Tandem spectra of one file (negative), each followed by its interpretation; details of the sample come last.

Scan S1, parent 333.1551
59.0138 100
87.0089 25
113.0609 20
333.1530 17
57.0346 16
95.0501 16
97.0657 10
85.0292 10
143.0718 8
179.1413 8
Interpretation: Composition C15H25O8-; not identified further. Estimated probability 0.98. RT 1.2 min. Collision energy 30.
Peak assignments: 57.0346 = C3H5O-; 59.0138 = C2H3O2-; 85.0292 = C4H5O2-; 87.0089 = C3H3O3-; 95.0501 = C6H7O-; 97.0657 = C6H9O-; 113.0609 = C6H9O2-; 143.0718 = C7H11O3-; 333.1530 = C15H25O8- precursor

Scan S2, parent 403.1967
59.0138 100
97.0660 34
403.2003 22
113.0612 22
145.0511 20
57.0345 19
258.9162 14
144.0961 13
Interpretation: Composition C19H31O9-; not identified further. Estimated probability 0.99. RT 1.2 min. Collision energy 30.
Peak assignments: 57.0345 = C3H5O-; 59.0138 = C2H3O2-; 97.0660 = C6H9O-; 113.0612 = C6H9O2-; 145.0511 = C6H9O4-; 403.2003 = C19H31O9- precursor

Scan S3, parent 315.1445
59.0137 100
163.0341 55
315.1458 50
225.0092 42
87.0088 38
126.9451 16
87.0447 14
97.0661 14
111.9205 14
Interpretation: Composition C15H23O7-; not identified further. Another ion of the same compound would help confirm this. Estimated probability 0.96. RT 1.1 min. Collision energy 30.
Peak assignments: 59.0137 = C2H3O2-; 87.0088 = C3H3O3-; 87.0447 = C4H7O2-; 97.0661 = C6H9O-; 315.1458 = C15H23O7- precursor

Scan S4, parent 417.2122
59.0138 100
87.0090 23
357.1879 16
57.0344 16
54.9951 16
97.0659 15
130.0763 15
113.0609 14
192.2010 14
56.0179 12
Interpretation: Composition C20H33O9-; not identified further. Estimated probability 0.97. RT 1.2 min. Collision energy 30.
Peak assignments: 57.0344 = C3H5O-; 59.0138 = C2H3O2-; 87.0090 = C3H3O3-; 97.0659 = C6H9O-; 113.0609 = C6H9O2-

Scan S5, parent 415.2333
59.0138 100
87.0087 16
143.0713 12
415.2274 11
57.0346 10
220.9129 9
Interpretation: Composition C21H35O8-; not identified further. Estimated probability 0.99. RT 1.1 min. Collision energy 30.
Peak assignments: 57.0346 = C3H5O-; 59.0138 = C2H3O2-; 87.0087 = C3H3O3-; 143.0713 = C7H11O3-

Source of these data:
Organism: Caenorhabditis elegans
Mass spectrometer: Thermo Orbitrap ID-X Tribrid
Genotype: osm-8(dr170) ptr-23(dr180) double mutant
Time: day 1 adult
Method: negative mode lipidomics, C18
Material: whole worms (day 1 adults)
Medium: NGM plates with OP50, 51 mM NaCl
Sample: sample source: C.Elegans tissue
Data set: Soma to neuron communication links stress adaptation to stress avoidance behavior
